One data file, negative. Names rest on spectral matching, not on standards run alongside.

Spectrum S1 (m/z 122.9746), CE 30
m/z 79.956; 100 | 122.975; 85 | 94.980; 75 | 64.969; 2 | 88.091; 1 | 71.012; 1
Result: C2H3O4S-; most likely C2H4O4S as [M-H]-. No structure assigned. Class: Organic sulfonic acids and derivatives. RT 241 s.
Ranked candidates for C2H4O4S [M-H]-: Sulfoacetaldehyde, O=CCS(=O)(=O)O (39%); oxirane-2-sulfonic acid, O=S(=O)(O)C1CO1 (4%); none of these (57%)
Peak assignments: 94.980: CH3O3S- loss of CO; 122.975: C2H3O4S- (precursor)

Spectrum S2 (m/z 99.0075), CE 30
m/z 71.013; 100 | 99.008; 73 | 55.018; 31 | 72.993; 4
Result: The ion is C4H3O3-. RT 242 s.
Peak assignments: 55.018: C3H3O- loss of CO2; 71.013: C3H3O2- loss of CO; 72.993: C2HO3- loss of C2H2; 99.008: C4H3O3- (precursor)

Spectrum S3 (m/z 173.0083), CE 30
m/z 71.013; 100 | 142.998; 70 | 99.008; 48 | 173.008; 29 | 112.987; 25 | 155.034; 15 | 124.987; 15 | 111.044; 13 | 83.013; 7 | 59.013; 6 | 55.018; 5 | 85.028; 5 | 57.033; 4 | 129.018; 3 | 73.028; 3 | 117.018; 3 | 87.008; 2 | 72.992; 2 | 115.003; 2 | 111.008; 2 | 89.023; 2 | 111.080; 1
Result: [M-H]-, C6H6O6, O=C1OC(C(O)CO)C(=O)C1=O, Dehydroascorbic acid [level 2]. RT 242 s.
Peak assignments: 55.018: C3H3O-; 57.033: C3H5O-; 59.013: C2H3O2- acetate or sugar cross-ring ion; 71.013: C3H3O2-; 72.992: C2HO3-; 73.028: C3H5O2- loss of C3O4; 83.013: C4H3O2- loss of C2H2O4; 85.028: C4H5O2- loss of C2O4; 87.008: C3H3O3- loss of C3H2O3; 99.008: C4H3O3- loss of C2H2O3; 111.008: C5H3O3- loss of CH2O3; 112.987: C4HO4- loss of C2H4O2; 115.003: C4H3O4- loss of C2H2O2; 129.018: C5H5O4- loss of CO2; 142.998: C5H3O5- loss of CH2O; 173.008: C6H5O6- (precursor)

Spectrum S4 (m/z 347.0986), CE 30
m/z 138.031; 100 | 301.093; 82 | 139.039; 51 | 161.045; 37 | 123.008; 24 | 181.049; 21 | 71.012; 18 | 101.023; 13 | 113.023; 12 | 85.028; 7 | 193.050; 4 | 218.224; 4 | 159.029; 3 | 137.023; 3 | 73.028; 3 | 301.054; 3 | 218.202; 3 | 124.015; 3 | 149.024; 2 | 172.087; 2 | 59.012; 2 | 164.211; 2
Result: The ion is C14H19O10-. Class: Organooxygen compounds. RT 242 s.
Peak assignments: 71.012: C3H3O2-; 85.028: C4H5O2-; 101.023: C4H5O3-; 113.023: C5H5O3-; 139.039: C7H7O3-; 161.045: C6H9O5-; 181.049: C9H9O4-; 193.050: C10H9O4-

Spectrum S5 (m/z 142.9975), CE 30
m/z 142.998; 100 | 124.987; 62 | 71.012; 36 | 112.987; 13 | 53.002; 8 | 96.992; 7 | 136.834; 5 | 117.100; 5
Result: The ion is C5H3O5-. RT 243 s.
Peak assignments: 53.002: C3HO- loss of C2H2O4; 71.012: C3H3O2- loss of C2O3; 96.992: C4HO3- loss of CH2O2; 112.987: C4HO4- loss of CH2O; 142.998: C5H3O5- (precursor)

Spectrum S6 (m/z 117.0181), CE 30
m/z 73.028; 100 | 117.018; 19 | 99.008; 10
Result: The ion is C4H5O4-. RT 243 s.
Peak assignments: 73.028: C3H5O2- loss of CO2; 99.008: C4H3O3- loss of H2O; 117.018: C4H5O4- (precursor)

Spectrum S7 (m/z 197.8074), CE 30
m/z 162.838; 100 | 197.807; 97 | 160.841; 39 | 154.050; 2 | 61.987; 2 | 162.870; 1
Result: No annotation. RT 244 s.

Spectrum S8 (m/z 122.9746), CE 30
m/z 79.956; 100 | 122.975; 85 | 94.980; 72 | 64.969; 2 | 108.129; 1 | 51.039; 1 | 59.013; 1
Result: C2H3O4S-; most likely C2H4O4S as [M-H]-. No structure assigned. Class: Organic sulfonic acids and derivatives. RT 245 s.
Ranked candidates for C2H4O4S [M-H]-: Sulfoacetaldehyde, O=CCS(=O)(=O)O (39%); oxirane-2-sulfonic acid, O=S(=O)(O)C1CO1 (4%); none of these (57%)
Peak assignments: 94.980: CH3O3S- loss of CO; 122.975: C2H3O4S- (precursor)

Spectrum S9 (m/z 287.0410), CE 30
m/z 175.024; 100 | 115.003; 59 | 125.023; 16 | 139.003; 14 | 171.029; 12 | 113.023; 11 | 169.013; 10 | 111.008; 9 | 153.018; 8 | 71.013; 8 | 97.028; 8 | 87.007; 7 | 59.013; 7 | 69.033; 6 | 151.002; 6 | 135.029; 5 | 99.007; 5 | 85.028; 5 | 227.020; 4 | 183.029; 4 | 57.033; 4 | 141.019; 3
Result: C11H11O9-; most likely C11H12O9 as [M-H]-. No structure assigned. RT 245 s.
Peak assignments: 59.013: C2H3O2-; 69.033: C4H5O-; 71.013: C3H3O2-; 85.028: C4H5O2-; 87.007: C3H3O3-; 97.028: C5H5O2-; 99.007: C4H3O3-; 111.008: C5H3O3-; 113.023: C5H5O3-; 115.003: C4H3O4-; 125.023: C6H5O3-; 135.029: C4H7O5-; 153.018: C7H5O4-; 169.013: C7H5O5-; 171.029: C7H7O5-; 175.024: C6H7O6-

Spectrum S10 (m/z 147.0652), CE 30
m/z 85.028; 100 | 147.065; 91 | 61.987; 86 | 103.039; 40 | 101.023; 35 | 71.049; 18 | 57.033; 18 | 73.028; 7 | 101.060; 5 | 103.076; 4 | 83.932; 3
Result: The ion is C6H11O4-. RT 246 s.
Peak assignments: 57.033: C3H5O- loss of C3H6O3; 71.049: C4H7O- loss of C2H4O3; 73.028: C3H5O2- loss of C3H6O2; 85.028: C4H5O2- loss of C2H6O2; 101.023: C4H5O3- loss of C2H6O; 101.060: C5H9O2- loss of CH2O2; 103.039: C4H7O3- loss of C2H4O; 147.065: C6H11O4- (precursor)

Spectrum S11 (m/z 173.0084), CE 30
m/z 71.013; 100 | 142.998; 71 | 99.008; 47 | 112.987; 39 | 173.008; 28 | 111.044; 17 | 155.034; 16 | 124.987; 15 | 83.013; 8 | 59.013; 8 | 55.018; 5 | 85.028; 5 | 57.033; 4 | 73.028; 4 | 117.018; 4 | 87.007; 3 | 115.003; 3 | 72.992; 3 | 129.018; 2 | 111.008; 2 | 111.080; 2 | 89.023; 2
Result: Putatively Dehydroascorbic acid (C6H6O6, [M-H]-): O=C1OC(C(O)CO)C(=O)C1=O. RT 246 s.
Peak assignments: 55.018: C3H3O-; 57.033: C3H5O-; 59.013: C2H3O2- acetate or sugar cross-ring ion; 71.013: C3H3O2-; 72.992: C2HO3-; 73.028: C3H5O2- loss of C3O4; 83.013: C4H3O2- loss of C2H2O4; 85.028: C4H5O2- loss of C2O4; 87.007: C3H3O3- loss of C3H2O3; 99.008: C4H3O3- loss of C2H2O3; 111.008: C5H3O3- loss of CH2O3; 112.987: C4HO4- loss of C2H4O2; 115.003: C4H3O4- loss of C2H2O2; 129.018: C5H5O4- loss of CO2; 142.998: C5H3O5- loss of CH2O; 173.008: C6H5O6- (precursor)

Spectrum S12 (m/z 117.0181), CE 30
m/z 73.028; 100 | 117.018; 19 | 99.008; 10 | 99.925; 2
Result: The ion is C4H5O4-. RT 247 s.
Peak assignments: 73.028: C3H5O2- loss of CO2; 99.008: C4H3O3- loss of H2O; 117.018: C4H5O4- (precursor)

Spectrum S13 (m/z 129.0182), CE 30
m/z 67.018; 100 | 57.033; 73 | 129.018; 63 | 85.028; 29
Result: The ion is C5H5O4-. RT 248 s.
Peak assignments: 57.033: C3H5O- loss of C2O3; 67.018: C4H3O- loss of CH2O3; 85.028: C4H5O2- loss of CO2; 129.018: C5H5O4- (precursor)

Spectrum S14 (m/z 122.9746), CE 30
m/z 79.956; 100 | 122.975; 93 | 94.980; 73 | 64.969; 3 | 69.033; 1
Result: C2H3O4S-; most likely C2H4O4S as [M-H]-. No structure assigned. Class: Organic sulfonic acids and derivatives. RT 249 s.
Ranked candidates for C2H4O4S [M-H]-: Sulfoacetaldehyde, O=CCS(=O)(=O)O (39%); oxirane-2-sulfonic acid, O=S(=O)(O)C1CO1 (4%); none of these (57%)
Peak assignments: 94.980: CH3O3S- loss of CO; 122.975: C2H3O4S- (precursor)

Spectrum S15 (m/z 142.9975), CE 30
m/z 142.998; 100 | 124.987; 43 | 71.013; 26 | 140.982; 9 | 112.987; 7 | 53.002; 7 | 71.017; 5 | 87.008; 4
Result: The ion is C5H3O5-. RT 249 s.
Peak assignments: 53.002: C3HO- loss of C2H2O4; 71.013: C3H3O2- loss of C2O3; 87.008: C3H3O3- loss of C2O2; 112.987: C4HO4- loss of CH2O; 142.998: C5H3O5- (precursor)

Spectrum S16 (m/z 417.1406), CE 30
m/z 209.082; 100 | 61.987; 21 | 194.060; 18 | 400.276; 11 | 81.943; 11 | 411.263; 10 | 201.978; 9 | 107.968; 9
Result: The ion is C18H25O11-. RT 249 s.
Peak assignments: 209.082: C11H13O4-

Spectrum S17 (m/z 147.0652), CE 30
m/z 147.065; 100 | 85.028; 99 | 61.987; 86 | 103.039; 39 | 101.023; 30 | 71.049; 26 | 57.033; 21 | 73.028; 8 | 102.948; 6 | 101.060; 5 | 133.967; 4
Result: The ion is C6H11O4-. RT 249 s.
Peak assignments: 57.033: C3H5O- loss of C3H6O3; 71.049: C4H7O- loss of C2H4O3; 73.028: C3H5O2- loss of C3H6O2; 85.028: C4H5O2- loss of C2H6O2; 101.023: C4H5O3- loss of C2H6O; 101.060: C5H9O2- loss of CH2O2; 103.039: C4H7O3- loss of C2H4O; 147.065: C6H11O4- (precursor)

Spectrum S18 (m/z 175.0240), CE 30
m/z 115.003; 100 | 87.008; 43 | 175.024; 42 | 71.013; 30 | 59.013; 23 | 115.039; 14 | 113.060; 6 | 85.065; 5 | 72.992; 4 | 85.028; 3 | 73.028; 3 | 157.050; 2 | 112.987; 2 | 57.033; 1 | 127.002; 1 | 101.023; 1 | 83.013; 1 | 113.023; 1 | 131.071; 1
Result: Putatively Ascorbic acid (C6H8O6, [M-H]-): O=C1OC(C(O)CO)C(O)=C1O Alternative with the same formula: OCC(O)c1oc(O)c(O)c1O. RT 250 s.
Peak assignments: 59.013: C2H3O2-; 71.013: C3H3O2-; 72.992: C2HO3-; 73.028: C3H5O2-; 83.013: C4H3O2- loss of C2H4O4; 85.028: C4H5O2- loss of C2H2O4; 87.008: C3H3O3- loss of C3H4O3; 101.023: C4H5O3- loss of C2H2O3; 112.987: C4HO4- loss of C2H6O2; 113.023: C5H5O3- loss of CH2O3; 115.003: C4H3O4- loss of C2H4O2; 127.002: C5H3O4- loss of CH4O2; 175.024: C6H7O6- (precursor)

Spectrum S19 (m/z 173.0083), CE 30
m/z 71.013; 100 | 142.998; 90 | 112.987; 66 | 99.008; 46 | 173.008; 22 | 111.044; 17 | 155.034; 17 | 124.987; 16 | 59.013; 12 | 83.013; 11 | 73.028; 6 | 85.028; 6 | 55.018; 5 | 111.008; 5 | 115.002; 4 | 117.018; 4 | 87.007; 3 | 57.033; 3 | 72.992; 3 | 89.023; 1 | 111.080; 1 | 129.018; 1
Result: Level 2: Dehydroascorbic acid | C6H6O6 | [M-H]- | O=C1OC(C(O)CO)C(=O)C1=O. RT 250 s.
Peak assignments: 55.018: C3H3O-; 57.033: C3H5O-; 59.013: C2H3O2- acetate or sugar cross-ring ion; 71.013: C3H3O2-; 72.992: C2HO3-; 73.028: C3H5O2- loss of C3O4; 83.013: C4H3O2- loss of C2H2O4; 85.028: C4H5O2- loss of C2O4; 87.007: C3H3O3- loss of C3H2O3; 99.008: C4H3O3- loss of C2H2O3; 111.008: C5H3O3- loss of CH2O3; 112.987: C4HO4- loss of C2H4O2; 115.002: C4H3O4- loss of C2H2O2; 129.018: C5H5O4- loss of CO2; 142.998: C5H3O5- loss of CH2O; 173.008: C6H5O6- (precursor)

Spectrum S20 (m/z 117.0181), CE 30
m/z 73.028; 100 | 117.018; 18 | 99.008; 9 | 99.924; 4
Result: The ion is C4H5O4-. RT 250 s.
Peak assignments: 73.028: C3H5O2- loss of CO2; 99.008: C4H3O3- loss of H2O; 117.018: C4H5O4- (precursor)

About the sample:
Sample origin: Arabidopsis thaliana
Instrument: Thermo Q Exactive HF hybrid Orbitrap
Preparation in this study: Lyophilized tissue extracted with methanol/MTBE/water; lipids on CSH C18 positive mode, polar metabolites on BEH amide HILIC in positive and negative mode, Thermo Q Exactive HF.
Method: HILIC amide, negative mode
Material: plant tissue
Data set: Arabidopsis Nit1 knockout metabolomics
Accession: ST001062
